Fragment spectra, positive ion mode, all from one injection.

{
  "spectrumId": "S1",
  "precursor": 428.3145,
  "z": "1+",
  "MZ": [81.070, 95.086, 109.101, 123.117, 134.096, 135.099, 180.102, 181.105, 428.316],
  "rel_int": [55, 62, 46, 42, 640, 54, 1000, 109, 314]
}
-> Ion C27H42NO3+, likely [M+H]+ of C27H41NO3; structure open. Likely class: Macrolide lactams. Eluted at 911 s.
Assigned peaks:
  m/z 81.070 C6H9+
  m/z 95.086 C7H11+
  m/z 109.101 C8H13+
  m/z 123.117 C9H15+
  m/z 134.096 C9H12N+
  m/z 180.102 C10H14NO2+
  m/z 428.316 precursor
Ranked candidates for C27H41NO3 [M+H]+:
  C=CCCCC1CC(C)CCC(C)CC(C)C(=O)N(C)C(Cc2ccccc2)C(=O)O1 (17%)
  other (83%)

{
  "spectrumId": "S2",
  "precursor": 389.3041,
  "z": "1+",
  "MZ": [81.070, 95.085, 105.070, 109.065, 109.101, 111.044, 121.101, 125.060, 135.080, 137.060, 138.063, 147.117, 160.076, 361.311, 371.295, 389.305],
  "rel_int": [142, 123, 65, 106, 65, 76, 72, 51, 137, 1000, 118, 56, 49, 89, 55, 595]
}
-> Ion formula C25H41O3+; adduct and structure open. Eluted at 929 s.
Assigned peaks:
  m/z 81.070 C6H9+
  m/z 95.085 C7H11+
  m/z 105.070 C8H9+
  m/z 109.065 C7H9O+
  m/z 109.101 C8H13+
  m/z 111.044 C6H7O2+
  m/z 121.101 C9H13+
  m/z 125.060 C7H9O2+
  m/z 135.080 C9H11O+
  m/z 137.060 C8H9O2+
  m/z 147.117 C11H15+
  m/z 361.311 C24H41O2+
  m/z 371.295 C25H39O2+
  m/z 389.305 precursor

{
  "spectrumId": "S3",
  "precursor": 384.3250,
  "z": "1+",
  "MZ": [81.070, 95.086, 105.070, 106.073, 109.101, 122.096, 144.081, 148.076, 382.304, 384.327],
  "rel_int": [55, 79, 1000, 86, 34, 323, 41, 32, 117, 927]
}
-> Ion formula C26H42NO+; adduct and structure open. Eluted at 932 s.
Assigned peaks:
  m/z 81.070 C6H9+
  m/z 95.086 C7H11+
  m/z 105.070 C8H9+
  m/z 122.096 C8H12N+
  m/z 144.081 C10H10N+
  m/z 384.327 precursor

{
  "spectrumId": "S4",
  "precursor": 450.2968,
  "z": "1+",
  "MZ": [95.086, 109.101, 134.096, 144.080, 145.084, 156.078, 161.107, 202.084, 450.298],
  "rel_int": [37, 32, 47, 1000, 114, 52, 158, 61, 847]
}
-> Ion C27H41NNaO3+, likely [M+Na]+ of C27H41NO3; structure open. This ion alone may not settle the call. Eluted at 910 s.
Assigned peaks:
  m/z 134.096 C9H12N+
  m/z 144.080 C10H10N+
  m/z 156.078 C9H11NNa+
  m/z 202.084 C10H13NNaO2+
  m/z 450.298 precursor

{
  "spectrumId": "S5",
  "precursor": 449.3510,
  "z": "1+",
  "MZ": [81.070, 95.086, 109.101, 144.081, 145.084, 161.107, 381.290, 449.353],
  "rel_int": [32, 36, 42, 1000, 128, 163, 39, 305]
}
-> Ion C30H45N2O+, likely [M+H]+ of C30H44N2O; structure open. Eluted at 913 s.
Assigned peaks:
  m/z 109.101 C8H13+
  m/z 144.081 C10H10N+
  m/z 161.107 C10H13N2+
  m/z 449.353 precursor
Ranked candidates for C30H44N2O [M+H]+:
  CC(C)=CCCC(C)=CCCC(C)=CCCC(C)CC(=O)NCCc1c[nH]c2ccccc12 (in silico) (5%)
  CC1=C(CCC(C)CC(=O)NCCc2c[nH]c3ccccc23)C2(C)CCCC(C)(C)C2CC1 (in silico) (3%)
  other (92%)

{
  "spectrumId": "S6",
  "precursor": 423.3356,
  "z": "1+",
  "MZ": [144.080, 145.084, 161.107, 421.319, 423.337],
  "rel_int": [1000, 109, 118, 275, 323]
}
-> Ion formula C28H43N2O+; adduct and structure open. Likely class: Indoles and derivatives. Eluted at 905 s.
Assigned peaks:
  m/z 144.080 C10H10N+
  m/z 161.107 C10H13N2+
  m/z 423.337 precursor

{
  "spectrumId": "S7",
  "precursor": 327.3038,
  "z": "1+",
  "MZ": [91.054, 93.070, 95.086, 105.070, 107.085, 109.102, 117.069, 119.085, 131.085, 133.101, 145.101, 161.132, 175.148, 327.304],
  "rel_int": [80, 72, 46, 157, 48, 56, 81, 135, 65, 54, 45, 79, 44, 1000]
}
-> Ion formula C24H39+; adduct and structure open. Eluted at 944 s.
Assigned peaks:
  m/z 91.054 C7H7+
  m/z 93.070 C7H9+
  m/z 95.086 C7H11+
  m/z 105.070 C8H9+
  m/z 107.085 C8H11+
  m/z 109.102 C8H13+
  m/z 117.069 C9H9+
  m/z 119.085 C9H11+
  m/z 131.085 C10H11+
  m/z 133.101 C10H13+
  m/z 145.101 C11H13+
  m/z 161.132 C12H17+
  m/z 175.148 C13H19+
  m/z 327.304 precursor

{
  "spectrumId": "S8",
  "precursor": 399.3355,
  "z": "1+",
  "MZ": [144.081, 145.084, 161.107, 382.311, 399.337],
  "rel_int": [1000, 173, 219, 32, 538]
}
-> [M+H]+, C26H42N2O, CCCCCCCCCCCCCCCC(=O)NCCc1c[nH]c2ccccc12, N-Palmitoyltryptamine [level 2] Chain, branch and double-bond positions are not determined. (Indoles and derivatives). Eluted at 904 s.
Assigned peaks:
  m/z 144.081 C10H10N+
  m/z 161.107 C10H13N2+
  m/z 382.311 C26H40NO+
  m/z 399.337 precursor

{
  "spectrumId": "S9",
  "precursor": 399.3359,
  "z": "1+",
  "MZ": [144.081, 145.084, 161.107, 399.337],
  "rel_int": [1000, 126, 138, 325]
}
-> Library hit: N-Palmitoyltryptamine; C26H42N2O; [M+H]+; C(CNC(=O)CCCCCCCCCCCCCCC)c1c[nH]c2ccccc12. Chain isomers are possible. Eluted at 940 s.
Assigned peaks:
  m/z 144.081 C10H10N+
  m/z 161.107 C10H13N2+
  m/z 399.337 precursor

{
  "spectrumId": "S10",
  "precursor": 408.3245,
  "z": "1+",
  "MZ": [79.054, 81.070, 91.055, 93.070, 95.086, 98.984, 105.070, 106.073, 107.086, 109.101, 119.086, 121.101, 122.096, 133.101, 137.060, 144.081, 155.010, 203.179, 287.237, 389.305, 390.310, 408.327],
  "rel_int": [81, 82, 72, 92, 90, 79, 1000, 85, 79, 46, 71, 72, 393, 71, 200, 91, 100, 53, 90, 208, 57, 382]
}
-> Ion C28H42NO+, likely [M+H]+ of C28H41NO; structure open. Likely class: Fatty Acyls. Eluted at 930 s.
Assigned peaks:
  m/z 79.054 C6H7+
  m/z 81.070 C6H9+
  m/z 91.055 C7H7+
  m/z 93.070 C7H9+
  m/z 95.086 C7H11+
  m/z 105.070 C8H9+
  m/z 107.086 C8H11+
  m/z 109.101 C8H13+
  m/z 119.086 C9H11+
  m/z 121.101 C9H13+
  m/z 122.096 C8H12N+
  m/z 133.101 C10H13+
  m/z 144.081 C10H10N+
  m/z 203.179 C15H23+
  m/z 287.237 C20H31O+
  m/z 389.305 C28H39N+•
  m/z 408.327 precursor

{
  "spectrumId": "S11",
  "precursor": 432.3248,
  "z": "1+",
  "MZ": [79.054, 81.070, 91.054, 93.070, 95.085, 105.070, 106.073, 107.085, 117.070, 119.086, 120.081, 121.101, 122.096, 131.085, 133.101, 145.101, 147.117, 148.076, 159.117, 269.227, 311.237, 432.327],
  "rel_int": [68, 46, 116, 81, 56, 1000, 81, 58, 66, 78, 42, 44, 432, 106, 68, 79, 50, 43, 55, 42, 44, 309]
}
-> Ion C30H42NO+, likely [M+H]+ of C30H41NO; structure open. Eluted at 919 s.
Assigned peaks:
  m/z 79.054 C6H7+
  m/z 81.070 C6H9+
  m/z 91.054 C7H7+
  m/z 93.070 C7H9+
  m/z 95.085 C7H11+
  m/z 105.070 C8H9+
  m/z 107.085 C8H11+
  m/z 117.070 C9H9+
  m/z 119.086 C9H11+
  m/z 120.081 C8H10N+
  m/z 121.101 C9H13+
  m/z 122.096 C8H12N+
  m/z 131.085 C10H11+
  m/z 133.101 C10H13+
  m/z 145.101 C11H13+
  m/z 147.117 C11H15+
  m/z 148.076 C9H10NO+
  m/z 159.117 C12H15+
  m/z 269.227 C20H29+
  m/z 311.237 C22H31O+
  m/z 432.327 precursor

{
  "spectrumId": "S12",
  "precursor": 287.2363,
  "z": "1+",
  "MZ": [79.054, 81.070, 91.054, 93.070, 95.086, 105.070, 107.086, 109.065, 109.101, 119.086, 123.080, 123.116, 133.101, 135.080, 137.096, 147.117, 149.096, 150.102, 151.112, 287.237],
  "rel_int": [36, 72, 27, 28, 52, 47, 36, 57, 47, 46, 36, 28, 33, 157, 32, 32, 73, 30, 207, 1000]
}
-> Ion formula C20H31O+; adduct and structure open. Eluted at 942 s.
Assigned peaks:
  m/z 79.054 C6H7+
  m/z 81.070 C6H9+
  m/z 91.054 C7H7+
  m/z 93.070 C7H9+
  m/z 95.086 C7H11+
  m/z 105.070 C8H9+
  m/z 107.086 C8H11+
  m/z 109.065 C7H9O+
  m/z 109.101 C8H13+
  m/z 119.086 C9H11+
  m/z 123.080 C8H11O+
  m/z 123.116 C9H15+
  m/z 133.101 C10H13+
  m/z 135.080 C9H11O+
  m/z 137.096 C9H13O+
  m/z 147.117 C11H15+
  m/z 149.096 C10H13O+
  m/z 151.112 C10H15O+
  m/z 287.237 precursor
Ranked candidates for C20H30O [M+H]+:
  11-oxomiltiradiene, CC(C)C1=CC(=O)C2=C(CCC3C(C)(C)CCCC23C)C1 (19%)
  CC1=C2CC3CCC(C)C2(CC1=O)C3(C)C1CCCCC1 (4%)
  other (77%)

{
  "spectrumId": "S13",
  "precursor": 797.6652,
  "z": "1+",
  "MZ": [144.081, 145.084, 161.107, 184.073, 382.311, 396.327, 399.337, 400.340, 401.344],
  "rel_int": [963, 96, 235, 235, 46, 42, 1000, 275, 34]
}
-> Ion formula C52H85N4O2+; adduct and structure open. Likely class: Indoles and derivatives. Eluted at 941 s.
Assigned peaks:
  m/z 144.081 C10H10N+
  m/z 161.107 C10H13N2+
  m/z 184.073 C10H8N4+•
  m/z 382.311 C26H40NO+
  m/z 396.327 C27H42NO+
  m/z 399.337 C26H43N2O+

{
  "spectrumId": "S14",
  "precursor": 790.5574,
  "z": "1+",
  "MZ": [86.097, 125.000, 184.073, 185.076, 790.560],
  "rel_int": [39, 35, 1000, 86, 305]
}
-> Ion C42H81NO10P+, likely [M+H]+ of C42H80NO10P; structure open. Likely class: Glycerophospholipids. Eluted at 945 s.
Assigned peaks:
  m/z 184.073 C5H15NO4P+
  m/z 790.560 precursor

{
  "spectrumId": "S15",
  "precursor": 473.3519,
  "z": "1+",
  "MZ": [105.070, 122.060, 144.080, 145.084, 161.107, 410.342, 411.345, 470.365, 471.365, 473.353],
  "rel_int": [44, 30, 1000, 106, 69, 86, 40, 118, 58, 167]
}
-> Ion C32H45N2O+, likely [M+H]+ of C32H44N2O; structure open. Likely class: Indoles and derivatives. Eluted at 936 s.
Assigned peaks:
  m/z 105.070 C8H9+
  m/z 144.080 C10H10N+
  m/z 161.107 C10H13N2+
  m/z 473.353 precursor

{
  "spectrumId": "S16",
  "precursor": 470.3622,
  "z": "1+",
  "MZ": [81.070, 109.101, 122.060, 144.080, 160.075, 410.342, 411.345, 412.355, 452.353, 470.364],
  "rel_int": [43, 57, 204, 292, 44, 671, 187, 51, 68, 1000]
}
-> Best ion formula, uncertain: C30H48NO3+. Eluted at 939 s.
Assigned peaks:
  m/z 81.070 C6H9+
  m/z 109.101 C8H13+
  m/z 122.060 C7H8NO+
  m/z 144.080 C10H10N+
  m/z 160.075 C10H10NO+
  m/z 410.342 C28H44NO+
  m/z 412.355 C28H46NO+
  m/z 452.353 C30H46NO2+
  m/z 470.364 precursor

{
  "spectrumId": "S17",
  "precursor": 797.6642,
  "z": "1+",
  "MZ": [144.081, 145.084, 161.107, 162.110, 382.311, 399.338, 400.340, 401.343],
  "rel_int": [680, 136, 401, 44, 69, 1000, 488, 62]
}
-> Ion formula C52H85N4O2+; adduct and structure open. Likely class: Indoles and derivatives. Eluted at 906 s.
Assigned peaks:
  m/z 144.081 C10H10N+
  m/z 161.107 C10H13N2+
  m/z 382.311 C26H40NO+
  m/z 399.338 C26H43N2O+

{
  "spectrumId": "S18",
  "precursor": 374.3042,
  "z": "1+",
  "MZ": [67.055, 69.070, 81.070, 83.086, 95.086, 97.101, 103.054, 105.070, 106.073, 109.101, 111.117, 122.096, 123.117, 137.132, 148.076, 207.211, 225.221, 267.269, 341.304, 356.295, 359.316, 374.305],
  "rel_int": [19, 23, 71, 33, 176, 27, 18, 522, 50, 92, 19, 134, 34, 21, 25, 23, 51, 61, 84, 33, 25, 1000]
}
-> Ion formula C24H40NO2+; adduct and structure open. Likely class: Fatty Acyls. Eluted at 934 s.
Assigned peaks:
  m/z 69.070 C5H9+
  m/z 81.070 C6H9+
  m/z 83.086 C6H11+
  m/z 95.086 C7H11+
  m/z 97.101 C7H13+
  m/z 105.070 C8H9+
  m/z 109.101 C8H13+
  m/z 122.096 C8H12N+
  m/z 123.117 C9H15+
  m/z 148.076 C9H10NO+
  m/z 207.211 C15H27+
  m/z 225.221 C15H29O+
  m/z 267.269 C18H35O+
  m/z 356.295 C24H38NO+
  m/z 374.305 precursor

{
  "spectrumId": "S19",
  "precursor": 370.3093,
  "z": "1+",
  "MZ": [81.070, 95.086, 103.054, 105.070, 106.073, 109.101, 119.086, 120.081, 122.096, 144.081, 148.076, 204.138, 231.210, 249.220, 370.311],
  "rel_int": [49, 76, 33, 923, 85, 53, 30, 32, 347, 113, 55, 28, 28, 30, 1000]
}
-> Level 3: related to FA 16:2 amide of phenethylamine, with +CH2 (+14.0157 Da). 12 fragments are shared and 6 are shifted. Likely C25H39NO, observed as [M+H]+. Reads as one more CH2 (methylated form or homolog). The scaffold is a hypothesis. Eluted at 911 s.
Assigned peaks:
  m/z 81.070 C6H9+
  m/z 95.086 C7H11+
  m/z 103.054 C8H7+
  m/z 105.070 C8H9+
  m/z 109.101 C8H13+
  m/z 119.086 C9H11+
  m/z 120.081 C8H10N+
  m/z 122.096 C8H12N+
  m/z 144.081 C10H10N+
  m/z 148.076 C9H10NO+
  m/z 204.138 C13H18NO+
  m/z 231.210 C17H27+
  m/z 249.220 C17H29O+
  m/z 370.311 precursor

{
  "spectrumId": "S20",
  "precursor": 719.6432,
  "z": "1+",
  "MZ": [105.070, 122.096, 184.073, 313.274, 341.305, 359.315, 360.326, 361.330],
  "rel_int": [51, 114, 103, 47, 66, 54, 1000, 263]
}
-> Ion formula C48H83N2O2+; adduct and structure open. Eluted at 937 s.
Assigned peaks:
  m/z 105.070 C8H9+
  m/z 122.096 C8H12N+
  m/z 360.326 C24H42NO+

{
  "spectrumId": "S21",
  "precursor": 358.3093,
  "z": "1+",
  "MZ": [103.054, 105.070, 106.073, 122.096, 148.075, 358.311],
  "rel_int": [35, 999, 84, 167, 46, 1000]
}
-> Ion C24H40NO+, likely [M+H]+ of C24H39NO; structure open. Eluted at 911 s.
Assigned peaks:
  m/z 105.070 C8H9+
  m/z 122.096 C8H12N+
  m/z 148.075 C9H10NO+
  m/z 358.311 precursor

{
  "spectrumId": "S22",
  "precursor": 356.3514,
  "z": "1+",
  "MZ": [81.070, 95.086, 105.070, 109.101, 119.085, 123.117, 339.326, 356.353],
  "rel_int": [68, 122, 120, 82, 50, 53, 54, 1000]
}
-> Ion formula C22H46NO2+; adduct and structure open. Eluted at 901 s.
Assigned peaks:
  m/z 81.070 C6H9+
  m/z 95.086 C7H11+
  m/z 105.070 C8H9+
  m/z 109.101 C8H13+
  m/z 119.085 C9H11+
  m/z 123.117 C9H15+
  m/z 339.326 C22H43O2+
  m/z 356.353 precursor

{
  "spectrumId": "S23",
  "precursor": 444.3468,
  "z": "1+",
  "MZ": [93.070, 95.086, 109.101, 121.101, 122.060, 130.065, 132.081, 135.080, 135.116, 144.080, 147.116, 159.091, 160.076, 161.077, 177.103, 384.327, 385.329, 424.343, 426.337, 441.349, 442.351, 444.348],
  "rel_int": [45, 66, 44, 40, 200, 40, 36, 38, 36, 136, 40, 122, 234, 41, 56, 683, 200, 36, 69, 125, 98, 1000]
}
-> Ion formula C28H46NO3+; adduct and structure open. Eluted at 931 s.
Assigned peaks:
  m/z 93.070 C7H9+
  m/z 95.086 C7H11+
  m/z 109.101 C8H13+
  m/z 121.101 C9H13+
  m/z 122.060 C7H8NO+
  m/z 130.065 C9H8N+
  m/z 132.081 C9H10N+
  m/z 135.080 C9H11O+
  m/z 135.116 C10H15+
  m/z 144.080 C10H10N+
  m/z 147.116 C11H15+
  m/z 160.076 C10H10NO+
  m/z 384.327 C26H42NO+
  m/z 426.337 C28H44NO2+
  m/z 444.348 precursor
Ranked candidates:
  CC(=O)OC1CC2CCC3C(CCC4(C)C(C(C)=O)CCC34)C2(C)CC1[N+]1(C)CCCC1 as [M]+ (13%)
  CC(C)CCCC(C)C1CCC2C3C(CC(=O)O)C=C4NC(=O)CCC4(C)C3CCC12C as [M+H]+ (12%)
  CCCCNC(=O)C(C)C1CCC2C3=CCC4CC(OC(C)=O)CCC4(C)C3CCC21C as [M+H]+ (5%)
  CCCC(=O)NCC(C)C1CCC2C3=CCC4CC(OC(C)=O)CCC4(C)C3CCC21C as [M+H]+ (4%)
  CCC(=O)N(C)CC(C)C1CCC2C3=CCC4CC(OC(C)=O)CCC4(C)C3CCC21C as [M+H]+ (3%)
  other (63%)

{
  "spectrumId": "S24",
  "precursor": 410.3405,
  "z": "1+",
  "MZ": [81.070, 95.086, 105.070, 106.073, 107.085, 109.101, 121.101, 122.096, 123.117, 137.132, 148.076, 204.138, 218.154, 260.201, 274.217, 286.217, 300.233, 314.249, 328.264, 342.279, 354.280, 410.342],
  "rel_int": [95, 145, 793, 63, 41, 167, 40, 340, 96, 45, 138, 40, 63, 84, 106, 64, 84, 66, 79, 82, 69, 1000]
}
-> Ion formula C28H44NO+; adduct and structure open. Eluted at 942 s.
Assigned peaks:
  m/z 81.070 C6H9+
  m/z 95.086 C7H11+
  m/z 105.070 C8H9+
  m/z 107.085 C8H11+
  m/z 109.101 C8H13+
  m/z 121.101 C9H13+
  m/z 122.096 C8H12N+
  m/z 123.117 C9H15+
  m/z 137.132 C10H17+
  m/z 148.076 C9H10NO+
  m/z 204.138 C13H18NO+
  m/z 218.154 C14H20NO+
  m/z 260.201 C17H26NO+
  m/z 274.217 C18H28NO+
  m/z 286.217 C19H28NO+
  m/z 300.233 C20H30NO+
  m/z 314.249 C21H32NO+
  m/z 328.264 C22H34NO+
  m/z 342.279 C23H36NO+
  m/z 354.280 C24H36NO+
  m/z 410.342 precursor

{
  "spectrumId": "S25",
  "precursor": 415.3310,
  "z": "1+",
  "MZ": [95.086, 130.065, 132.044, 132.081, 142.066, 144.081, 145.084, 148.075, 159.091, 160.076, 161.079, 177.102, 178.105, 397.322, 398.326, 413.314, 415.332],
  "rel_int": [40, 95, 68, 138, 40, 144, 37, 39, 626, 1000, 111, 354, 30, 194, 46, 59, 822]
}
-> [M+H]+ of C26H42N2O2: C16 0 N-Acyl Serotonin, CCCCCCCCCCCCCCCC(=O)NCCc1c[nH]c2ccc(O)cc12, or an isomer much like it. Likely class: Indoles and derivatives. Eluted at 918 s.
Assigned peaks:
  m/z 95.086 C7H11+
  m/z 130.065 C9H8N+
  m/z 132.044 C8H6NO+
  m/z 132.081 C9H10N+
  m/z 142.066 C10H8N+
  m/z 144.081 C10H10N+
  m/z 159.091 C10H11N2+
  m/z 160.076 C10H10NO+
  m/z 177.102 C10H13N2O+
  m/z 397.322 C26H41N2O+
  m/z 415.332 precursor
Ranked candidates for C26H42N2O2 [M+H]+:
  C16 0 N-Acyl Serotonin, CCCCCCCCCCCCCCCC(=O)NCCc1c[nH]c2ccc(O)cc12 (39%)
  N-[2-(1-hydroxyindol-3-yl)ethyl]hexadecanamide, CCCCCCCCCCCCCCCC(=O)NCCc1cn(O)c2ccccc12 (6%)
  other (55%)

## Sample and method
Sample origin: Callyspongia (sponge)
Preparation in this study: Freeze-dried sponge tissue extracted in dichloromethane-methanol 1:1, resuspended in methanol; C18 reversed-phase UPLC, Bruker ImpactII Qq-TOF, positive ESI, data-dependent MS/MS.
Setting: Solomon Islands
Method: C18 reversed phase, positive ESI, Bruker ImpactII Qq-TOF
Extract: dichloromethane-methanol (1:1)
Material: frozen sponge tissue
Dataset: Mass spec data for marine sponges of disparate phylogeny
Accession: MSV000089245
